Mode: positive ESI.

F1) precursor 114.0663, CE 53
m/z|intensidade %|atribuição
114.0663|100|C4H8N3O+ (precursor)
86.0714|7|C3H8N3+
104.0818|4|
72.0444|2|C3H6NO+
92.0014|1|
ID: The ion is C4H8N3O+. Confidence 1.00. Observed at 29.8 min.
Ranked candidates: Creatinine, Cn1cc(O)nc1N as [M+H]+: 14% | Creatine, CN(CC(=O)O)C(=N)N as [M+H-H2O]+: 12% | other: 74%

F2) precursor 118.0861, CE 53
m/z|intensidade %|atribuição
52.0186|100|C3H2N+
74.0601|62|C3H8NO+
56.0498|61|C3H6N+
79.0291|46|
102.0555|24|C4H8NO2+
ID: The ion is C5H12NO2+. Confidence 0.99. Observed at 29.9 min.

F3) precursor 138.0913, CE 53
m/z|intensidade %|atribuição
121.0649|100|C8H9O+
138.0915|59|C8H12NO+ (precursor)
92.0041|42|
ID: The ion is C8H12NO+. Confidence 0.99. Observed at 29.9 min.

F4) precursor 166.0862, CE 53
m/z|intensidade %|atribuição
120.0809|100|C8H10N+ phenylalanine immonium
103.0542|41|C8H7+
95.0491|10|C6H7O+
91.0543|10|C7H7+ benzyl/tropylium
79.0539|7|C6H7+ from *c1ccccc1
92.0030|6|
105.0454|4|
ID: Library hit: Phenylalanine; C9H11NO2; [M+H]+; C(=O)(O)C(N)Cc1ccccc1. Class: Organic acids and derivatives > Carboxylic acids and derivatives. Observed at 30.0 min.

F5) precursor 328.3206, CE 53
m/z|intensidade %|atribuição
328.3210|100|C20H42NO2+ (precursor)
72.0809|88|C4H10N+
90.0914|19|C4H12NO+
283.2632|18|C18H35O2+
57.0701|14|C4H9+
70.0653|12|C4H8N+
92.0011|9|
232.9131|6|
132.0282|6|
190.7966|6|
227.1154|6|
57.0575|5|
71.0860|5|C5H11+
56.9199|5|
64.8909|5|
57.0874|5|
50.9836|4|
ID: Ion C20H42NO2+, likely [M+H]+ of C20H41NO2; structure open. Class: Fatty Acyls. Confidence 0.95. Observed at 30.0 min.
Ranked candidates for C20H41NO2 [M+H]+: 2-(dimethylamino)ethyl hexadecanoate, CCCCCCCCCCCCCCCC(=O)OCCN(C)C: 16% | 1-(dimethylamino)ethyl hexadecanoate, CCCCCCCCCCCCCCCC(=O)OC(C)N(C)C: 9% | other: 75%

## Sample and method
Acquired on: Thermo Q Exactive Orbitrap
Run type: pooled QC
This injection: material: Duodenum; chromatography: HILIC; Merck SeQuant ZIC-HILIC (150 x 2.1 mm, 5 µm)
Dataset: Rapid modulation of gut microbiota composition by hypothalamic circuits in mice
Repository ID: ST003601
